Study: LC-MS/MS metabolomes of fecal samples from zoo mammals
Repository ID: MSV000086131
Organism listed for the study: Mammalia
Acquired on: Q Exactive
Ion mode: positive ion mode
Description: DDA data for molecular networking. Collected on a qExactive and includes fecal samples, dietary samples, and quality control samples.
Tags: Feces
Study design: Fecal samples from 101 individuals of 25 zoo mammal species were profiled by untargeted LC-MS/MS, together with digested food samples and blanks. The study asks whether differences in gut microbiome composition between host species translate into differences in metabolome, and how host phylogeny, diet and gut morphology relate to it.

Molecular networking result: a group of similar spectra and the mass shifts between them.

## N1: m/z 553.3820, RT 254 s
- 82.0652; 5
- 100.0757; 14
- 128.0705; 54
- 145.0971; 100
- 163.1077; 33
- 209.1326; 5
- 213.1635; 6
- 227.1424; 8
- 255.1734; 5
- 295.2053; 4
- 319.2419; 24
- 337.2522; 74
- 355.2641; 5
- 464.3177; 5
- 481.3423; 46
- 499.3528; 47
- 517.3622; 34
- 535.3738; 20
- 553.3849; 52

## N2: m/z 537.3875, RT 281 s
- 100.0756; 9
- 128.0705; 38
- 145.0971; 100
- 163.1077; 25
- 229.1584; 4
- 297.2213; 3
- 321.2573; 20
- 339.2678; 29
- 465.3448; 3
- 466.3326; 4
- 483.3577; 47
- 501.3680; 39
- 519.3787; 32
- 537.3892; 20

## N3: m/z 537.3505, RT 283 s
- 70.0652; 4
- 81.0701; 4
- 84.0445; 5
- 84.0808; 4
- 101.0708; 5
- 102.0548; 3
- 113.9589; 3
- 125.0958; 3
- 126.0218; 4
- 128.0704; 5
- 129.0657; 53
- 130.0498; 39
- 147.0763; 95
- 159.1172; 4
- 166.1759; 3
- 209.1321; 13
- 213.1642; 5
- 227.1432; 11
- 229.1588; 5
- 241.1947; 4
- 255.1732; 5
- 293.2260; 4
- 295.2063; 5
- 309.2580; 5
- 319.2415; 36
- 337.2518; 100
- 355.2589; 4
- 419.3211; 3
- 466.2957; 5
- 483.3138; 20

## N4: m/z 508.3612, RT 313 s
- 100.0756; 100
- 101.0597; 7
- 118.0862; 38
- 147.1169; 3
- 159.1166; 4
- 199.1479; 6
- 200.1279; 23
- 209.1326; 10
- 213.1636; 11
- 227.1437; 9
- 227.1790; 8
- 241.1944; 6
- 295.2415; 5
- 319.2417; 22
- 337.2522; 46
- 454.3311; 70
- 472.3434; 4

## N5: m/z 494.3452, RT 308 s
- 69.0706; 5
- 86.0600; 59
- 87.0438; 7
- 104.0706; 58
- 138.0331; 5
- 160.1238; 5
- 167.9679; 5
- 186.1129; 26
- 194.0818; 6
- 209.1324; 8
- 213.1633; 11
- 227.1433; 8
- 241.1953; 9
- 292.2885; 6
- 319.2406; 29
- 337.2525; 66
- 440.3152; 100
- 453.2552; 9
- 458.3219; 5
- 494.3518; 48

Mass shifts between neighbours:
N3 vs N5: delta m/z 43.0052, +CHNO
N1 vs N3: delta m/z 16.0315, +CH4
N4 vs N5: delta m/z 14.0160, +CH2
N1 vs N2: delta m/z 15.9945, +O

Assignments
N3: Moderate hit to Gln-CA, CC(CCC(=O)NC(CCC(N)=O)C(=O)O)C1CCC2C3C(O)CC4CC(O)CCC4(C)C3CC(O)C12C; C29H48N2O7 as [M+H]+. The formula is firmer than the structure.
N5: Likely formula C28H47NO6 ([M+H]+, ion C28H48NO6+). Likely class: Steroids and steroid derivatives.
N1: Peaks explained: 499.3528 C30H47N2O4+, 481.3423 C30H45N2O3+, 145.0971 C6H13N2O2+. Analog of Orn-CA (CC(CCC(=O)NC(CCCN)C(=O)O)C1CCC2C3C(O)CC4CC(O)CCC4(C)C3CC(O)C12C); mass difference +30.0106, +CH2O. So [M+H]+ of C30H52N2O7. The formula is firmer than the structure.
N4: Likely formula C29H49NO6 ([M+H]+, ion C29H50NO6+).
N2: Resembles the [M+H]+ spectrum of Ornithine-UDCA (CC(CCC(=O)NC(CCCN)C(=O)O)C1CCC2C3C(O)CC4CC(O)CCC4(C)C3CCC12C, m/z 507.3792); the precursor differs by +CH2O. So [M+H]+ of C30H52N2O6. The formula is firmer than the structure.
